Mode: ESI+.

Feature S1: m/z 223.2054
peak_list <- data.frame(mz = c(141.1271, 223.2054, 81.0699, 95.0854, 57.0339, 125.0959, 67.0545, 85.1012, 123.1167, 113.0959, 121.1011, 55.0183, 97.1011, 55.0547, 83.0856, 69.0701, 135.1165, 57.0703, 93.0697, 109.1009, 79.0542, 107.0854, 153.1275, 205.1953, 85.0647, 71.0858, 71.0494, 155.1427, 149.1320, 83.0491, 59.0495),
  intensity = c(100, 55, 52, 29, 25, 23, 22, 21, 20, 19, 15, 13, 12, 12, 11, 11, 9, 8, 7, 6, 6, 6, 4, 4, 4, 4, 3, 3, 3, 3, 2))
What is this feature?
The ion is C15H27O+. RT 6.2 min.
Annotated peaks: 223.2054 precursor; 153.1275 C10H17O+ loss of C5H10; 141.1271 C9H17O+ loss of C6H10; 135.1165 C10H15+ loss of C5H12O; 125.0959 C8H13O+ loss of C7H14; 123.1167 C9H15+; 121.1011 C9H13+; 113.0959 C7H13O+; 109.1009 C8H13+; 107.0854 C8H11+; 97.1011 C7H13+; 95.0854 C7H11+; 93.0697 C7H9+; 85.1012 C6H13+; 83.0856 C6H11+; 81.0699 C6H9+; 79.0542 C6H7+; 69.0701 C5H9+; 67.0545 C5H7+; 57.0703 C4H9+; 57.0339 C3H5O+; 55.0547 C4H7+; 55.0183 C3H3O+

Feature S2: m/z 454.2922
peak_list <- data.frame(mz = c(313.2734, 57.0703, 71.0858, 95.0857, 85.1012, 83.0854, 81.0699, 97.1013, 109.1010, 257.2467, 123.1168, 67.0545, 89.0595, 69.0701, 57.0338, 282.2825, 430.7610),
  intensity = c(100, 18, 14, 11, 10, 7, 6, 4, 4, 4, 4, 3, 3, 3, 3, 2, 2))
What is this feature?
lysophosphatidylethanolamine; LPE 16:0; C21H44NO7P; [M+H]+. RT 6.1 min.
Annotated peaks: 313.2734 C19H37O3+; 97.1013 C7H13+; 95.0857 C7H11+; 85.1012 C6H13+; 83.0854 C6H11+; 81.0699 C6H9+; 71.0858 C5H11+; 57.0703 C4H9+

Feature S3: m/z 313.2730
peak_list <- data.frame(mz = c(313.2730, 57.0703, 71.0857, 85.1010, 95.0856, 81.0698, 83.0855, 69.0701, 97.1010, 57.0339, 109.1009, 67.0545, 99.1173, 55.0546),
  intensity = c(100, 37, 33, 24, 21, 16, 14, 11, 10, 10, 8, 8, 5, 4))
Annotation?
The ion is C19H37O3+. Class: Glycerolipids. May be an in-source fragment. RT 6.1 min.
Annotated peaks: 313.2730 precursor; 109.1009 C8H13+; 99.1173 C7H15+; 97.1010 C7H13+; 95.0856 C7H11+; 85.1010 C6H13+; 83.0855 C6H11+; 81.0698 C6H9+; 71.0857 C5H11+; 69.0701 C5H9+; 67.0545 C5H7+; 57.0703 C4H9+; 57.0339 C3H5O+; 55.0546 C4H7+

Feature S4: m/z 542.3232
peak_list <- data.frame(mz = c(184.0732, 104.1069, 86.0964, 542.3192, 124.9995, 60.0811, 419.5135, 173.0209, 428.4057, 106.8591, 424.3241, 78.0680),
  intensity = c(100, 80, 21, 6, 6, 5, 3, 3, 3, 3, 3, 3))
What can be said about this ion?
Fragments are those of a lysophosphatidylcholine. Mass fits LPC 20:5, C28H48NO7P, as [M+H]+. RT 5.8 min.
Annotated peaks: 542.3192 precursor; 184.0732 C5H15NO4P+; 124.9995 C2H6O4P+; 104.1069 C5H14NO+; 86.0964 C5H12N+; 60.0811 C3H10N+

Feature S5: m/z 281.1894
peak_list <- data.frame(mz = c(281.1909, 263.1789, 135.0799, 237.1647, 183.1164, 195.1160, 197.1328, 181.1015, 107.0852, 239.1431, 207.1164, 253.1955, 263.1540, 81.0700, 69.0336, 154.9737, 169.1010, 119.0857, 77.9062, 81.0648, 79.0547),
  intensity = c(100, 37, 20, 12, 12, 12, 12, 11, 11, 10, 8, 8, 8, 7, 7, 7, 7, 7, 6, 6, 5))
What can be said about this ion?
The ion is C20H25O+. RT 5.7 min.
Annotated peaks: 281.1909 precursor; 263.1789 C20H23+ loss of H2O; 253.1955 C19H25+ loss of CO; 239.1431 C17H19O+ loss of C3H6; 207.1164 C16H15+ loss of C4H10O; 197.1328 C15H17+ loss of C5H8O; 195.1160 C15H15+ loss of C5H10O; 183.1164 C14H15+ loss of C6H10O; 181.1015 C14H13+; 169.1010 C13H13+; 135.0799 C9H11O+; 119.0857 C9H11+; 107.0852 C8H11+; 81.0700 C6H9+; 79.0547 C6H7+; 69.0336 C4H5O+

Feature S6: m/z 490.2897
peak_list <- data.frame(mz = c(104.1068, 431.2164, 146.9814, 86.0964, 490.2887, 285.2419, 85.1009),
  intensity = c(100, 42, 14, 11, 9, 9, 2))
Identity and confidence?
LPC 14:0, C22H46NO7P, [M+Na]+ (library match). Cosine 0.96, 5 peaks. RT 5.7 min.
Annotated peaks: 490.2887 precursor; 431.2164 C19H37NaO7P+ loss of C3H9N; 285.2419 C17H33O3+; 146.9814 C2H5NaO4P+; 104.1068 C5H14NO+; 86.0964 C5H12N+

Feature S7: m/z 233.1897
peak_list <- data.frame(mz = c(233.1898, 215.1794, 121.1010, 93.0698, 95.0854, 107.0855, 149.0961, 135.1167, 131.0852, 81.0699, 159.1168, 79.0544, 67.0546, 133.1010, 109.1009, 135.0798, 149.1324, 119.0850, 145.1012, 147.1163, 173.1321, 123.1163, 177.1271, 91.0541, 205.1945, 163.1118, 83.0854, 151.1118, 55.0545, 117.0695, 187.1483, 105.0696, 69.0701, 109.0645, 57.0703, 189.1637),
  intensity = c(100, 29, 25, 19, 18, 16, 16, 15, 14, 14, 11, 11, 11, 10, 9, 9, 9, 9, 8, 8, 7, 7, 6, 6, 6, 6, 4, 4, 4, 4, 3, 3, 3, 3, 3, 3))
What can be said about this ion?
The ion is C16H25O+. RT 6.2 min.
Annotated peaks: 233.1898 precursor; 215.1794 C16H23+ loss of H2O; 205.1945 C15H25+ loss of CO; 189.1637 C14H21+ loss of C2H4O; 187.1483 C14H19+ loss of C2H6O; 177.1271 C12H17O+ loss of C4H8; 173.1321 C13H17+ loss of C3H8O; 163.1118 C11H15O+ loss of C5H10; 159.1168 C12H15+ loss of C4H10O; 151.1118 C10H15O+ loss of C6H10; 149.1324 C11H17+ loss of C5H8O; 149.0961 C10H13O+ loss of C6H12; 147.1163 C11H15+ loss of C5H10O; 145.1012 C11H13+ loss of C5H12O; 135.1167 C10H15+ loss of C6H10O; 135.0798 C9H11O+ loss of C7H14; 133.1010 C10H13+; 131.0852 C10H11+; 123.1163 C9H15+; 121.1010 C9H13+; 119.0850 C9H11+; 117.0695 C9H9+; 109.1009 C8H13+; 109.0645 C7H9O+; 107.0855 C8H11+; 105.0696 C8H9+; 95.0854 C7H11+; 93.0698 C7H9+; 91.0541 C7H7+; 83.0854 C6H11+; 81.0699 C6H9+; 79.0544 C6H7+; 69.0701 C5H9+; 67.0546 C5H7+; 57.0703 C4H9+; 55.0545 C4H7+

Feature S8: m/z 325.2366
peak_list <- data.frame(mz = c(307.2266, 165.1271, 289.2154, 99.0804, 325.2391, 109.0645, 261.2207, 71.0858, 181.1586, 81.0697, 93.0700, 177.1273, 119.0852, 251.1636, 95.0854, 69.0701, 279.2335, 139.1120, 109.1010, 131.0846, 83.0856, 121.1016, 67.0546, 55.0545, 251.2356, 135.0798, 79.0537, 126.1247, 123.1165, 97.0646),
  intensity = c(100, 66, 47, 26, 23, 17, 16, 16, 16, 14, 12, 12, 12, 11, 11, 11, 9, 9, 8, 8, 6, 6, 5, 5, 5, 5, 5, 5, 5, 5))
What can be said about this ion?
Likely formula C19H32O4 ([M+H]+, ion C19H33O4+). RT 6.1 min.
Annotated peaks: 325.2391 precursor; 307.2266 C19H31O3+ loss of H2O; 289.2154 C19H29O2+ loss of 2 H2O; 261.2207 C18H29O+ loss of CH2O2 + H2O; 251.1636 C15H23O3+ loss of C4H10O; 181.1586 C12H21O+; 177.1273 C12H17O+; 165.1271 C11H17O+; 139.1120 C9H15O+; 135.0798 C9H11O+; 131.0846 C10H11+; 123.1165 C9H15+; 121.1016 C9H13+; 119.0852 C9H11+; 109.1010 C8H13+; 109.0645 C7H9O+; 99.0804 C6H11O+; 97.0646 C6H9O+; 95.0854 C7H11+; 93.0700 C7H9+; 83.0856 C6H11+; 81.0697 C6H9+; 79.0537 C6H7+; 71.0858 C5H11+; 69.0701 C5H9+; 67.0546 C5H7+; 55.0545 C4H7+

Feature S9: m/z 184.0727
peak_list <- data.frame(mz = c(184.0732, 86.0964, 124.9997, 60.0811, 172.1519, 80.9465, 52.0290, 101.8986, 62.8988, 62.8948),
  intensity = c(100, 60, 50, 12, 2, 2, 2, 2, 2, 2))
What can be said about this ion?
The ion is C5H15NO4P+. May be an in-source fragment. RT 5.8 min.
Annotated peaks: 184.0732 precursor; 124.9997 C2H6O4P+ loss of C3H9N; 86.0964 C5H12N+ loss of H3PO4; 60.0811 C3H10N+

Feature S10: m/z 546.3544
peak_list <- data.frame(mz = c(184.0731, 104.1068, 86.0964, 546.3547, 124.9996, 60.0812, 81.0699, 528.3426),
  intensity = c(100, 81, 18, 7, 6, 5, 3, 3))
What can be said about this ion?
lysophosphatidylcholine; LPC 20:3; C28H52NO7P; [M+H]+. RT 6.1 min.
Annotated peaks: 546.3547 precursor; 184.0731 C5H15NO4P+; 124.9996 C2H6O4P+; 104.1068 C5H14NO+; 86.0964 C5H12N+; 60.0812 C3H10N+

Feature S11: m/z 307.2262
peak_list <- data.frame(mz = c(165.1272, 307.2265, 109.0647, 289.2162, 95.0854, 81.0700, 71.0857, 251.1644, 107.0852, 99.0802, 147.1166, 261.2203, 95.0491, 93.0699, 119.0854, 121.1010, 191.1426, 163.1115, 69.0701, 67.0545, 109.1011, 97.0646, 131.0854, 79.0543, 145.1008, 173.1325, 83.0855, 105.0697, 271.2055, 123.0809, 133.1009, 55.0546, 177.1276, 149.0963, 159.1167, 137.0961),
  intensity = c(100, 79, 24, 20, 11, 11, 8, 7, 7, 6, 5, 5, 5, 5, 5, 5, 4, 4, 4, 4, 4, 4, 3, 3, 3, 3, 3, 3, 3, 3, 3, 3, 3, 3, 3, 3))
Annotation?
The ion is C19H31O3+. RT 6.1 min.
Annotated peaks: 307.2265 precursor; 289.2162 C19H29O2+ loss of H2O; 261.2203 C18H29O+ loss of CH2O2; 251.1644 C15H23O3+ loss of C4H8; 191.1426 C13H19O+; 165.1272 C11H17O+; 163.1115 C11H15O+; 147.1166 C11H15+; 121.1010 C9H13+; 119.0854 C9H11+; 109.0647 C7H9O+; 107.0852 C8H11+; 99.0802 C6H11O+; 95.0854 C7H11+; 95.0491 C6H7O+; 93.0699 C7H9+; 81.0700 C6H9+; 71.0857 C5H11+; 69.0701 C5H9+; 67.0545 C5H7+

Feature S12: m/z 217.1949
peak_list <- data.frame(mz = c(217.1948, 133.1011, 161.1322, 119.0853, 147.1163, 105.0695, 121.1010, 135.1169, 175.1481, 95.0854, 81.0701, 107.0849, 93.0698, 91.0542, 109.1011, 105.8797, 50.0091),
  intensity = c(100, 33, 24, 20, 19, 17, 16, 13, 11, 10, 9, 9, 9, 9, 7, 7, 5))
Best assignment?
The ion is C16H25+. RT 5.8 min.
Annotated peaks: 217.1948 precursor; 175.1481 C13H19+ loss of C3H6; 161.1322 C12H17+ loss of C4H8; 147.1163 C11H15+ loss of C5H10; 135.1169 C10H15+ loss of C6H10; 133.1011 C10H13+ loss of C6H12; 121.1010 C9H13+ loss of C7H12; 119.0853 C9H11+ loss of C7H14; 109.1011 C8H13+; 107.0849 C8H11+; 105.0695 C8H9+; 95.0854 C7H11+; 93.0698 C7H9+; 91.0542 C7H7+; 81.0701 C6H9+

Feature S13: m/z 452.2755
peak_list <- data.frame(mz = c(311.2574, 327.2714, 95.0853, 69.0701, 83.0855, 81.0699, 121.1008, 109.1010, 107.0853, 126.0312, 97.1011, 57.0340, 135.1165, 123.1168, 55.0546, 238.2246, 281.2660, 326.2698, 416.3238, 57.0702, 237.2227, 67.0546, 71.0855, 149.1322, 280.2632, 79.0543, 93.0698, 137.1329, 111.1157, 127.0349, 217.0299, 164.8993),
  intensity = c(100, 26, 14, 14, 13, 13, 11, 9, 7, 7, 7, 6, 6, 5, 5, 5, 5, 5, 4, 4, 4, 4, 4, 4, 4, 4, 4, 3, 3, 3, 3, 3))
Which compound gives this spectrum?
lysophosphatidylethanolamine; LPE 16:1; C21H42NO7P; [M+H]+. RT 5.7 min.
Annotated peaks: 311.2574 C19H35O3+; 149.1322 C11H17+; 135.1165 C10H15+; 126.0312 C2H9NO3P+; 123.1168 C9H15+; 121.1008 C9H13+; 109.1010 C8H13+; 107.0853 C8H11+; 97.1011 C7H13+; 95.0853 C7H11+; 83.0855 C6H11+; 81.0699 C6H9+; 71.0855 C5H11+; 69.0701 C5H9+; 67.0546 C5H7+; 57.0702 C4H9+; 57.0340 C3H5O+; 55.0546 C4H7+

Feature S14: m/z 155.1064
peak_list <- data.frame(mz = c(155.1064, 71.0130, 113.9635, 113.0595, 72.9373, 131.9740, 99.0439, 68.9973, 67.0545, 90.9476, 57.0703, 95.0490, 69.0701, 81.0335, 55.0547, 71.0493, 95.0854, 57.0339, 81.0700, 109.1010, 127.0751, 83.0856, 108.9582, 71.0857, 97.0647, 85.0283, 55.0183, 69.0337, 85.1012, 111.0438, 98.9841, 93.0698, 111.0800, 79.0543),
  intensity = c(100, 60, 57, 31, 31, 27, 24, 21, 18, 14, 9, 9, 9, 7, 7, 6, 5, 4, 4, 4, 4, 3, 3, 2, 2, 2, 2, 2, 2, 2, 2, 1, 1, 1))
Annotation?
Likely formula C9H14O2 ([M+H]+, ion C9H15O2+). RT 6.1 min.
Annotated peaks: 155.1064 precursor; 127.0751 C7H11O2+ loss of C2H4; 113.0595 C6H9O2+ loss of C3H6; 109.1010 C8H13+ loss of CH2O2; 99.0439 C5H7O2+ loss of C4H8; 95.0854 C7H11+ loss of C2H4O2; 95.0490 C6H7O+ loss of C3H8O; 83.0856 C6H11+ loss of C3H4O2; 81.0700 C6H9+ loss of C3H6O2; 81.0335 C5H5O+ loss of C4H10O; 71.0493 C4H7O+ loss of C5H8O; 71.0130 C3H3O2+ loss of C6H12; 69.0701 C5H9+ loss of C4H6O2; 68.9973 C3HO2+ loss of C6H14; 67.0545 C5H7+ loss of C4H8O2; 57.0703 C4H9+ loss of C5H6O2; 57.0339 C3H5O+ loss of C6H10O; 55.0547 C4H7+

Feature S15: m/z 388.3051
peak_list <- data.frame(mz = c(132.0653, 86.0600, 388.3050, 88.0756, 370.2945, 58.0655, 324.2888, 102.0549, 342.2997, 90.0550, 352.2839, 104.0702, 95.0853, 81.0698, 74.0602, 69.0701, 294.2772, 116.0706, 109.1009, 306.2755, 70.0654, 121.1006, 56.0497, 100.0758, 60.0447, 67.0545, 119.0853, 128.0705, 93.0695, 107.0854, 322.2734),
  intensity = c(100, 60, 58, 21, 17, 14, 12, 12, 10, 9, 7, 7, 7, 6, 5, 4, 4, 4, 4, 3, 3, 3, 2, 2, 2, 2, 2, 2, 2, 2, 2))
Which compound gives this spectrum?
Likely formula C21H41NO5 ([M+H]+, ion C21H42NO5+). RT 5.6 min.
Annotated peaks: 388.3050 precursor; 370.2945 C21H40NO4+ loss of H2O; 352.2839 C21H38NO3+ loss of 2 H2O; 342.2997 C20H40NO3+ loss of CH2O2; 324.2888 C20H38NO2+ loss of CH2O2 + H2O; 132.0653 C5H10NO3+; 104.0702 C4H10NO2+; 102.0549 C4H8NO2+; 95.0853 C7H11+; 90.0550 C3H8NO2+; 88.0756 C4H10NO+; 86.0600 C4H8NO+; 81.0698 C6H9+; 74.0602 C3H8NO+; 69.0701 C5H9+; 58.0655 C3H8N+

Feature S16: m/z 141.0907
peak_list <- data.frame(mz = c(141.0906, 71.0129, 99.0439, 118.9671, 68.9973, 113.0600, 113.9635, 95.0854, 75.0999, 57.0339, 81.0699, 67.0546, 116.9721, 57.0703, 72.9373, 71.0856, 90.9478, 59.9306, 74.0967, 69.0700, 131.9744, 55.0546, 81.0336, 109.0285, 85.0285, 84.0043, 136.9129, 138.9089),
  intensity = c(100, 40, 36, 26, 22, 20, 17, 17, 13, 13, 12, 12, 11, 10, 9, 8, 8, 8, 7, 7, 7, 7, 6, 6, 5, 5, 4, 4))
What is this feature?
Likely formula C8H12O2 ([M+H]+, ion C8H13O2+). RT 6.1 min.
Annotated peaks: 141.0906 precursor; 113.0600 C6H9O2+ loss of C2H4; 99.0439 C5H7O2+ loss of C3H6; 95.0854 C7H11+ loss of CH2O2; 85.0285 C4H5O2+ loss of C4H8; 81.0699 C6H9+ loss of C2H4O2; 81.0336 C5H5O+ loss of C3H8O; 71.0856 C5H11+ loss of C3H2O2; 71.0129 C3H3O2+ loss of C5H10; 69.0700 C5H9+ loss of C3H4O2; 68.9973 C3HO2+ loss of C5H12; 67.0546 C5H7+ loss of C3H6O2; 57.0703 C4H9+ loss of C4H4O2; 57.0339 C3H5O+ loss of C5H8O; 55.0546 C4H7+ loss of C4H6O2

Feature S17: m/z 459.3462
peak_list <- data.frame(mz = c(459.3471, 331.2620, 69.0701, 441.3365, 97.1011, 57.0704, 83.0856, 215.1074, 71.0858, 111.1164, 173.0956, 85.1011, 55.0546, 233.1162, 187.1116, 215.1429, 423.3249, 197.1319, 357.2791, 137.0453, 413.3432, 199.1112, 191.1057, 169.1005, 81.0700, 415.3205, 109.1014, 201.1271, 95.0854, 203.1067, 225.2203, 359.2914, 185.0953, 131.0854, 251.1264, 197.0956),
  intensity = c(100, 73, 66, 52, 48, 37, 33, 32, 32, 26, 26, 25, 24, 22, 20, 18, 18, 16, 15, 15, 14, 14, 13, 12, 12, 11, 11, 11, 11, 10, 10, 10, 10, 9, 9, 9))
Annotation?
The ion is C29H47O4+. RT 6.0 min.
Annotated peaks: 459.3471 precursor; 441.3365 C29H45O3+ loss of H2O; 423.3249 C29H43O2+ loss of 2 H2O; 415.3205 C27H43O3+ loss of C2H4O; 357.2791 C24H37O2+; 331.2620 C22H35O2+; 233.1162 C14H17O3+; 225.2203 C15H29O+; 215.1429 C15H19O+; 215.1074 C14H15O2+; 203.1067 C13H15O2+; 201.1271 C14H17O+; 199.1112 C14H15O+; 197.1319 C15H17+; 197.0956 C14H13O+; 191.1057 C12H15O2+; 187.1116 C13H15O+; 185.0953 C13H13O+; 173.0956 C12H13O+; 169.1005 C13H13+; 131.0854 C10H11+; 111.1164 C8H15+; 109.1014 C8H13+; 97.1011 C7H13+; 95.0854 C7H11+; 85.1011 C6H13+; 83.0856 C6H11+; 81.0700 C6H9+; 71.0858 C5H11+; 69.0701 C5H9+; 57.0704 C4H9+; 55.0546 C4H7+

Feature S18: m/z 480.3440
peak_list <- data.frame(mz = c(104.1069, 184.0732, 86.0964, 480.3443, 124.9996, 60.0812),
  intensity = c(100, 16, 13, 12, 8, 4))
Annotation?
The ion is C24H51NO6P+. RT 6.0 min.
Annotated peaks: 480.3443 precursor; 184.0732 C5H15NO4P+; 124.9996 C2H6O4P+; 104.1069 C5H14NO+; 86.0964 C5H12N+; 60.0812 C3H10N+

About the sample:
Source given for the study: environmental samples
Instrument: Q Exactive
Run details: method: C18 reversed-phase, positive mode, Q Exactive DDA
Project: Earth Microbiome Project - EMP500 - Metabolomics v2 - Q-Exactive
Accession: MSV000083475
